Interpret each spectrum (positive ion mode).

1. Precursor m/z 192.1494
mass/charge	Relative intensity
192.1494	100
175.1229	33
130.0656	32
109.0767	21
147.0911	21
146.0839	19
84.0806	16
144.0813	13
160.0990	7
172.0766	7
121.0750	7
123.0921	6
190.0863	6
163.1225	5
Likely formula C11H17N3 ([M+H]+, ion C11H18N3+). Retention time: 1.0 min.
Assigned peaks: 192.1494 C11H18N3+ (precursor); 175.1229 C11H15N2+; 163.1225 C10H15N2+; 160.0990 C10H12N2+•; 147.0911 C9H11N2+; 146.0839 C9H10N2+•; 123.0921 C7H11N2+; 109.0767 C6H9N2+; 84.0806 C5H10N+

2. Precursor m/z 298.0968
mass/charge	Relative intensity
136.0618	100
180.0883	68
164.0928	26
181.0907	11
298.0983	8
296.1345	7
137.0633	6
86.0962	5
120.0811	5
Likely formula C11H15N5O3S ([M+H]+, ion C11H16N5O3S+). Retention time: 1.2 min.
Assigned peaks: 298.0983 C11H16N5O3S+ (precursor); 180.0883 C7H10N5O+; 164.0928 C7H10N5+; 136.0618 C5H6N5+; 120.0811 C8H10N+; 86.0962 C5H12N+
Candidates for C11H15N5O3S [M+H]+, with the chance of each: 0.26 5'-methylthioadenosine, CSCC1OC(n2cnc3c(N)ncnc32)C(O)C1O; 0.74 something else

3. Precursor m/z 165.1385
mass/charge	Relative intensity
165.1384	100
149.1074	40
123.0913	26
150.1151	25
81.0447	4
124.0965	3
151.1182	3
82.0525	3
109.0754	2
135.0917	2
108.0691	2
Likely formula C10H16N2 ([M+H]+, ion C10H17N2+). Retention time: 1.4 min.
Assigned peaks: 165.1384 C10H17N2+ (precursor); 150.1151 C9H14N2+•; 149.1074 C9H13N2+; 135.0917 C8H11N2+; 123.0913 C7H11N2+; 109.0754 C6H9N2+; 81.0447 C4H5N2+
Candidates for C10H16N2 [M+H]+, with the chance of each: 0.07 CC(C)c1cnc2n1CCCC2; 0.04 2,5-Diisopropyl-pyrazine, CC(C)c1cnc(C(C)C)cn1; 0.89 something else

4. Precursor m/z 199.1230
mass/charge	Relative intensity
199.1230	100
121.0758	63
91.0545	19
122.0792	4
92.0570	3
Likely formula C13H14N2 ([M+H]+, ion C13H15N2+). Retention time: 2.3 min.
Assigned peaks: 199.1230 C13H15N2+ (precursor); 121.0758 C7H9N2+; 91.0545 C7H7+

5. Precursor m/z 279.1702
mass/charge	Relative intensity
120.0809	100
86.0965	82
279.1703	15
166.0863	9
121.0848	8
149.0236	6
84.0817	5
C15H22N2O3, seen as [M+H]+. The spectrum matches H-Leu-Phe-OH, CC(C)CC(N)C(=O)NC(Cc1ccccc1)C(=O)O (MSI level 2). Could also be H-Phe-Leu-OH (CC(C)CC(NC(=O)C(N)Cc1ccccc1)C(=O)O). Compound class: Carboxylic acids and derivatives. Retention time: 4.0 min.
Assigned peaks: 279.1703 C15H23N2O3+ (precursor); 166.0863 C9H12NO2+; 120.0809 C8H10N+; 86.0965 C5H12N+; 84.0817 C5H10N+

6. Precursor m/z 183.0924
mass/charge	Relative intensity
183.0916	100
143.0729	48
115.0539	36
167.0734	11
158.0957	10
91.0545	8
The ion is C12H11N2+. Retention time: 4.1 min.
Assigned peaks: 183.0916 C12H11N2+ (precursor); 167.0734 C12H9N+•; 143.0729 C10H9N+•; 115.0539 C9H7+; 91.0545 C7H7+

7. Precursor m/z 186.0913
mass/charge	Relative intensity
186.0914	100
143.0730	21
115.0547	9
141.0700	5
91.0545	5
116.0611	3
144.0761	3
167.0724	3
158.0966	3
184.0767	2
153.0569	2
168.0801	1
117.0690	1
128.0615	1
Likely formula C12H11NO ([M+H]+, ion C12H12NO+). Retention time: 4.2 min.
Assigned peaks: 186.0914 C12H12NO+ (precursor); 168.0801 C12H10N+; 167.0724 C12H9N+•; 158.0966 C11H12N+; 143.0730 C10H9N+•; 141.0700 C11H9+; 117.0690 C9H9+; 115.0547 C9H7+; 91.0545 C7H7+

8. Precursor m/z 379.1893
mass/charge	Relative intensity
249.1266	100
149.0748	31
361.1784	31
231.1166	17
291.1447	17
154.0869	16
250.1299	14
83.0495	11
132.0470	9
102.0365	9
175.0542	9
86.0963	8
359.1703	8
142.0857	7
Likely formula C16H30N2O6S ([M+H]+, ion C16H31N2O6S+). Retention time: 4.3 min.
Assigned peaks: 361.1784 C16H29N2O5S+; 249.1266 C10H21N2O3S+; 231.1166 C10H19N2O2S+; 154.0869 C8H12NO2+; 149.0748 C5H13N2OS+; 142.0857 C7H12NO2+; 132.0470 C5H10NOS+; 102.0365 C4H8NS+; 86.0963 C5H12N+; 83.0495 C5H7O+

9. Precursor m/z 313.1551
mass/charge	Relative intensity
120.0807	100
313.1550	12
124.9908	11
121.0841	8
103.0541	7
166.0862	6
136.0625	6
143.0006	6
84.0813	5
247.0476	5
[M+H]+ of C18H20N2O3: Phe-Phe, NC(Cc1ccccc1)C(=O)NC(Cc1ccccc1)C(=O)O, or an isomer much like it. Likely class: Carboxylic acids and derivatives. Retention time: 4.7 min.
Assigned peaks: 313.1550 C18H21N2O3+ (precursor); 166.0862 C9H12NO2+; 120.0807 C8H10N+; 103.0541 C8H7+; 84.0813 C5H10N+
Candidates for C18H20N2O3 [M+H]+, with the chance of each: 0.93 Phe-Phe, NC(Cc1ccccc1)C(=O)NC(Cc1ccccc1)C(=O)O; 0.07 something else

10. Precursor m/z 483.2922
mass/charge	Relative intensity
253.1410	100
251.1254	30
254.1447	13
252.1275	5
The ion is C24H44NaO8+. Retention time: 5.6 min.
Assigned peaks: 253.1410 C12H22NaO4+; 251.1254 C12H20NaO4+

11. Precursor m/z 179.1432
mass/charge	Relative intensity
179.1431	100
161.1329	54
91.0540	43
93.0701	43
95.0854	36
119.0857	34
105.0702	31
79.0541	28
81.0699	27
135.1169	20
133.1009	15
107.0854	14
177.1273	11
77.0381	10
The ion is C12H19O+. Retention time: 5.6 min.
Assigned peaks: 179.1431 C12H19O+ (precursor); 161.1329 C12H17+; 135.1169 C10H15+; 133.1009 C10H13+; 119.0857 C9H11+; 107.0854 C8H11+; 105.0702 C8H9+; 95.0854 C7H11+; 93.0701 C7H9+; 91.0540 C7H7+; 81.0699 C6H9+; 79.0541 C6H7+; 77.0381 C6H5+

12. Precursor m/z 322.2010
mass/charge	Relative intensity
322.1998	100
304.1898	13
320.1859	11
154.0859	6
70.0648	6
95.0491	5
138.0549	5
The ion is C18H28NO4+. Retention time: 5.6 min.
Assigned peaks: 322.1998 C18H28NO4+ (precursor); 304.1898 C18H26NO3+; 154.0859 C8H12NO2+; 138.0549 C7H8NO2+; 95.0491 C6H7O+; 70.0648 C4H8N+
Candidates for C18H27NO4 [M+H]+, with the chance of each: 0.15 COC1CCC2CC3N(C)CCC45C(OC1C24)C(=O)CCC35O; 0.85 something else

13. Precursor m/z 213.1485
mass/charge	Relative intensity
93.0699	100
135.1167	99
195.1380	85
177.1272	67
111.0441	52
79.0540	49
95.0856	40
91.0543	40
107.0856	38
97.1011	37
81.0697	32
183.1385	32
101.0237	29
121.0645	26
The ion is C12H21O3+. Retention time: 5.8 min.
Assigned peaks: 195.1380 C12H19O2+; 183.1385 C11H19O2+; 177.1272 C12H17O+; 135.1167 C10H15+; 111.0441 C6H7O2+; 107.0856 C8H11+; 101.0237 C4H5O3+; 97.1011 C7H13+; 95.0856 C7H11+; 93.0699 C7H9+; 91.0543 C7H7+; 81.0697 C6H9+; 79.0540 C6H7+

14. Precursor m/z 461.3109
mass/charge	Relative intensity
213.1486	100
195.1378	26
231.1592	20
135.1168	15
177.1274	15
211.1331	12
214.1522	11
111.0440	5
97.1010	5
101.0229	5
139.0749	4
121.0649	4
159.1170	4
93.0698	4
The ion is C24H45O8+. Retention time: 5.9 min.
Assigned peaks: 231.1592 C12H23O4+; 213.1486 C12H21O3+; 211.1331 C12H19O3+; 195.1378 C12H19O2+; 177.1274 C12H17O+; 159.1170 C12H15+; 139.0749 C8H11O2+; 135.1168 C10H15+; 121.0649 C8H9O+; 111.0440 C6H7O2+; 101.0229 C4H5O3+; 97.1010 C7H13+; 93.0698 C7H9+

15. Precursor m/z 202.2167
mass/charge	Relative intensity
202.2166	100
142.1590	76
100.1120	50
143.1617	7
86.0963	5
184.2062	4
Likely formula C12H27NO ([M+H]+, ion C12H28NO+). Retention time: 5.9 min.
Assigned peaks: 202.2166 C12H28NO+ (precursor); 184.2062 C12H26N+; 142.1590 C9H20N+; 100.1120 C6H14N+; 86.0963 C5H12N+

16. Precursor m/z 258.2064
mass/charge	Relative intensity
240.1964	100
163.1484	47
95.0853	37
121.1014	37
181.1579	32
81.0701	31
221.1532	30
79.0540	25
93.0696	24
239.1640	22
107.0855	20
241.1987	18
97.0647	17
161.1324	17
The ion is C14H28NO3+. Retention time: 6.5 min.
Assigned peaks: 240.1964 C14H26NO2+; 181.1579 C12H21O+; 163.1484 C12H19+; 161.1324 C12H17+; 121.1014 C9H13+; 107.0855 C8H11+; 97.0647 C6H9O+; 95.0853 C7H11+; 93.0696 C7H9+; 81.0701 C6H9+; 79.0540 C6H7+

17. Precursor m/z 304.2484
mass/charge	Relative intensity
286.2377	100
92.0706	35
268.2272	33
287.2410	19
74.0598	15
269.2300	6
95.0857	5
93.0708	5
Likely formula C16H33NO4 ([M+H]+, ion C16H34NO4+). Retention time: 6.7 min.
Assigned peaks: 286.2377 C16H32NO3+; 268.2272 C16H30NO2+; 95.0857 C7H11+; 93.0708 C7H9+; 92.0706 C3H10NO2+; 74.0598 C3H8NO+

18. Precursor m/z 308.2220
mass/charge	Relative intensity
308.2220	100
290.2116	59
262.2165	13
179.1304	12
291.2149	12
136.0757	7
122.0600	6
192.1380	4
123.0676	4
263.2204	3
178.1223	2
Likely formula C18H29NO3 ([M+H]+, ion C18H30NO3+). Likely class: Pyridines and derivatives. Retention time: 7.0 min.
Assigned peaks: 308.2220 C18H30NO3+ (precursor); 290.2116 C18H28NO2+; 262.2165 C17H28NO+; 192.1380 C12H18NO+; 179.1304 C11H17NO+•; 178.1223 C11H16NO+; 136.0757 C8H10NO+; 122.0600 C7H8NO+

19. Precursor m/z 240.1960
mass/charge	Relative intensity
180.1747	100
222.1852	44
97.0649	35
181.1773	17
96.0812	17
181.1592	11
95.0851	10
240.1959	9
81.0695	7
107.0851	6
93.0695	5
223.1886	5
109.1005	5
The ion is C14H26NO2+. Retention time: 7.1 min.
Assigned peaks: 240.1959 C14H26NO2+ (precursor); 222.1852 C14H24NO+; 181.1592 C12H21O+; 180.1747 C12H22N+; 109.1005 C8H13+; 107.0851 C8H11+; 97.0649 C6H9O+; 96.0812 C6H10N+; 95.0851 C7H11+; 93.0695 C7H9+; 81.0695 C6H9+

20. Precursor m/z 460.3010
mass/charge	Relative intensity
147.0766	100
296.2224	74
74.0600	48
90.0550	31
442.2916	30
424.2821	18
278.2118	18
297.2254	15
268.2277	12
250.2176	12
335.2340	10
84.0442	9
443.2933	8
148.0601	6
Likely formula C22H41N3O7 ([M+H]+, ion C22H42N3O7+). Retention time: 7.1 min.
Assigned peaks: 442.2916 C22H40N3O6+; 424.2821 C22H38N3O5+; 335.2340 C19H31N2O3+; 296.2224 C17H30NO3+; 278.2118 C17H28NO2+; 268.2277 C16H30NO2+; 250.2176 C16H28NO+; 148.0601 C5H10NO4+; 147.0766 C5H11N2O3+; 90.0550 C3H8NO2+; 84.0442 C4H6NO+; 74.0600 C3H8NO+
Candidates for C22H41N3O7 [M+H]+, with the chance of each: 0.21 CCCCCCCCCCC(O)CC(=O)NC(C(=O)NCC(=O)NC(C)C(=O)O)C(C)O (in silico); 0.79 something else

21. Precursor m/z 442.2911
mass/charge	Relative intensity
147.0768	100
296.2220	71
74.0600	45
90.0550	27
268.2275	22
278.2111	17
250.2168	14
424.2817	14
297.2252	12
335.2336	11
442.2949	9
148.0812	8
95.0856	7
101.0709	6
Ion formula probably C22H40N3O6+. Likely class: Carboxylic acids and derivatives. May be an in-source fragment of scan 20. Retention time: 7.1 min.
Assigned peaks: 442.2949 C22H40N3O6+ (precursor); 424.2817 C22H38N3O5+; 335.2336 C19H31N2O3+; 296.2220 C17H30NO3+; 278.2111 C17H28NO2+; 268.2275 C16H30NO2+; 250.2168 C16H28NO+; 147.0768 C5H11N2O3+; 101.0709 C4H9N2O+; 95.0856 C7H11+; 90.0550 C3H8NO2+; 74.0600 C3H8NO+

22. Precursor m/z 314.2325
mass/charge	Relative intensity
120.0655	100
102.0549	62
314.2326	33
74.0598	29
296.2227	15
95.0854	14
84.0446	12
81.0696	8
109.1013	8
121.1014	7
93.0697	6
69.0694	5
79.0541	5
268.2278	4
The ion is C17H32NO4+. Likely class: Carboxylic acids and derivatives. Retention time: 7.2 min.
Assigned peaks: 314.2326 C17H32NO4+ (precursor); 296.2227 C17H30NO3+; 268.2278 C16H30NO2+; 121.1014 C9H13+; 120.0655 C4H10NO3+; 109.1013 C8H13+; 102.0549 C4H8NO2+; 95.0854 C7H11+; 93.0697 C7H9+; 84.0446 C4H6NO+; 81.0696 C6H9+; 79.0541 C6H7+; 74.0598 C3H8NO+; 69.0694 C5H9+

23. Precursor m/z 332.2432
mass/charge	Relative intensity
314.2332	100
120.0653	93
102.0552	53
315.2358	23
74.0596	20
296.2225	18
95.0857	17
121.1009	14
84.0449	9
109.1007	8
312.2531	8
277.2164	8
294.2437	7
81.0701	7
Level 3: related to FA 13:1 amide of threonine, with +H2O (+18.0106 Da). Ion formula C17H34NO5+. Treat the relationship as a lead only. Retention time: 7.2 min.
Assigned peaks: 314.2332 C17H32NO4+; 296.2225 C17H30NO3+; 121.1009 C9H13+; 120.0653 C4H10NO3+; 109.1007 C8H13+; 102.0552 C4H8NO2+; 95.0857 C7H11+; 84.0449 C4H6NO+; 81.0701 C6H9+

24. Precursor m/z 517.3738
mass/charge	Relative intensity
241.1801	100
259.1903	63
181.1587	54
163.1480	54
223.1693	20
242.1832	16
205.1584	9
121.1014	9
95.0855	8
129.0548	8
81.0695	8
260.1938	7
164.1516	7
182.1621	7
The ion is C28H53O8+. Retention time: 7.3 min.
Assigned peaks: 259.1903 C14H27O4+; 241.1801 C14H25O3+; 223.1693 C14H23O2+; 205.1584 C14H21O+; 181.1587 C12H21O+; 163.1480 C12H19+; 129.0548 C6H9O3+; 121.1014 C9H13+; 95.0855 C7H11+; 81.0695 C6H9+

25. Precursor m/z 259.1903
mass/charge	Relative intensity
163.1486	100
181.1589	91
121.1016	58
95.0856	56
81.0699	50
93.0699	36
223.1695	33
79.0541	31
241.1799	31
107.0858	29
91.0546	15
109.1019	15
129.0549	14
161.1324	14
The ion is C14H27O4+. Retention time: 7.3 min.
Assigned peaks: 241.1799 C14H25O3+; 223.1695 C14H23O2+; 181.1589 C12H21O+; 163.1486 C12H19+; 161.1324 C12H17+; 129.0549 C6H9O3+; 121.1016 C9H13+; 109.1019 C8H13+; 107.0858 C8H11+; 95.0856 C7H11+; 93.0699 C7H9+; 91.0546 C7H7+; 81.0699 C6H9+; 79.0541 C6H7+

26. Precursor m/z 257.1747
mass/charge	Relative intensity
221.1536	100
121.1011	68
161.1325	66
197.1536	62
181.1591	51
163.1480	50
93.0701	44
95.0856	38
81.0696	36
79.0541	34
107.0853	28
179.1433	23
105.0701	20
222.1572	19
Likely formula C14H24O4 ([M+H]+, ion C14H25O4+). Retention time: 7.4 min.
Assigned peaks: 221.1536 C14H21O2+; 197.1536 C12H21O2+; 181.1591 C12H21O+; 179.1433 C12H19O+; 163.1480 C12H19+; 161.1325 C12H17+; 121.1011 C9H13+; 107.0853 C8H11+; 105.0701 C8H9+; 95.0856 C7H11+; 93.0701 C7H9+; 81.0696 C6H9+; 79.0541 C6H7+

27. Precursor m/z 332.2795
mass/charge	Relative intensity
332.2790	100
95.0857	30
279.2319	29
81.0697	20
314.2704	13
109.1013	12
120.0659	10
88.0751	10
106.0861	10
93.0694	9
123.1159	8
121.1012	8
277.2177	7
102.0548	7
The ion is C18H38NO4+. Retention time: 7.4 min.
Assigned peaks: 332.2790 C18H38NO4+ (precursor); 279.2319 C18H31O2+; 123.1159 C9H15+; 121.1012 C9H13+; 120.0659 C4H10NO3+; 109.1013 C8H13+; 106.0861 C4H12NO2+; 102.0548 C4H8NO2+; 95.0857 C7H11+; 93.0694 C7H9+; 88.0751 C4H10NO+; 81.0697 C6H9+

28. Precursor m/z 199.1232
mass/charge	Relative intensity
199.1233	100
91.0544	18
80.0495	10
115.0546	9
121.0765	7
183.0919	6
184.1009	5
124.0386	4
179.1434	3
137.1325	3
Likely formula C13H14N2 ([M+H]+, ion C13H15N2+). Retention time: 7.5 min.
Assigned peaks: 199.1233 C13H15N2+ (precursor); 183.0919 C12H11N2+; 121.0765 C7H9N2+; 115.0546 C9H7+; 91.0544 C7H7+; 80.0495 C5H6N+
Candidates for C13H14N2 [M+H]+, with the chance of each: 0.07 2-benzyl-3,5-dimethylpyrazine, Cc1cnc(Cc2ccccc2)c(C)n1; 0.03 5-benzyl-2,3-dimethylpyrazine, Cc1ncc(Cc2ccccc2)nc1C; 0.90 something else

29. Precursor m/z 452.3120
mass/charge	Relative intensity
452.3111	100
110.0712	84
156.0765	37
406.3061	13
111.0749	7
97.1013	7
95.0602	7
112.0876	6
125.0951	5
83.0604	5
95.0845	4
Likely formula C24H41N3O5 ([M+H]+, ion C24H42N3O5+). Likely class: Carboxylic acids and derivatives. Retention time: 7.6 min.
Assigned peaks: 452.3111 C24H42N3O5+ (precursor); 406.3061 C23H40N3O3+; 156.0765 C6H10N3O2+; 112.0876 C5H10N3+; 110.0712 C5H8N3+; 97.1013 C7H13+; 95.0602 C5H7N2+; 83.0604 C4H7N2+
Candidates for C24H41N3O5 [M+H]+, with the chance of each: 0.12 O=C(O)CCCCCCCCCCCCCCCCC(=O)NC(Cc1cnc[nH]1)C(=O)O (in silico); 0.04 O=C(CCCCCCCC1OC1CCCCCCCCO)NC(Cc1cnc[nH]1)C(=O)O (in silico); 0.84 something else

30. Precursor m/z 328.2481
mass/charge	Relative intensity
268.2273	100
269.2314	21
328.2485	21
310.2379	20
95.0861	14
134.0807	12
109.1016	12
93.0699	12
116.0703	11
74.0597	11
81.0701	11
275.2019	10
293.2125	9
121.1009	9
The ion is C18H34NO4+. Retention time: 7.6 min.
Assigned peaks: 328.2485 C18H34NO4+ (precursor); 310.2379 C18H32NO3+; 268.2273 C16H30NO2+; 134.0807 C5H12NO3+; 121.1009 C9H13+; 116.0703 C5H10NO2+; 109.1016 C8H13+; 95.0861 C7H11+; 93.0699 C7H9+; 81.0701 C6H9+; 74.0597 C3H8NO+

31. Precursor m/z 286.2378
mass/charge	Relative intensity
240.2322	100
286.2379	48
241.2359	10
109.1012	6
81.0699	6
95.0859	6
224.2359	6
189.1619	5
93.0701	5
Likely formula C16H31NO3 ([M+H]+, ion C16H32NO3+). Retention time: 7.6 min.
Assigned peaks: 286.2379 C16H32NO3+ (precursor); 240.2322 C15H30NO+; 109.1012 C8H13+; 95.0859 C7H11+; 93.0701 C7H9+; 81.0699 C6H9+

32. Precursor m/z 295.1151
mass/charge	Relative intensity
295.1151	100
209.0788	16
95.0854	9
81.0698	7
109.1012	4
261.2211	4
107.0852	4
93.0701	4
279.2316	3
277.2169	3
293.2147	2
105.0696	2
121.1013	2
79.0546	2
Likely formula C13H20O6 ([M+Na]+, ion C13H20NaO6+). Retention time: 7.7 min.
Assigned peaks: 295.1151 C13H20NaO6+ (precursor); 209.0788 C9H14NaO4+; 121.1013 C9H13+; 109.1012 C8H13+; 107.0852 C8H11+; 105.0696 C8H9+; 95.0854 C7H11+; 93.0701 C7H9+; 81.0698 C6H9+; 79.0546 C6H7+

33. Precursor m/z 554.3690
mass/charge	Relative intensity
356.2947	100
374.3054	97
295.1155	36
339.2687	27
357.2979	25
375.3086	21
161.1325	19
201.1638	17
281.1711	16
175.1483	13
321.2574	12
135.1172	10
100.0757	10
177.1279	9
Likely formula C30H51NO8 ([M+H]+, ion C30H52NO8+). Likely class: Steroids and steroid derivatives. Retention time: 7.7 min.
Assigned peaks: 374.3054 C24H40NO2+; 356.2947 C24H38NO+; 201.1638 C15H21+; 177.1279 C12H17O+; 175.1483 C13H19+; 161.1325 C12H17+; 135.1172 C10H15+; 100.0757 C5H10NO+

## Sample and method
Sample origin: Burkholderia cenocepacia
Mass spectrometer: impact II
Run details: medium: synthetic CF sputum medium (SCFM2); strain: K56-2; genotype: wild type; method: positive mode, impact II
Data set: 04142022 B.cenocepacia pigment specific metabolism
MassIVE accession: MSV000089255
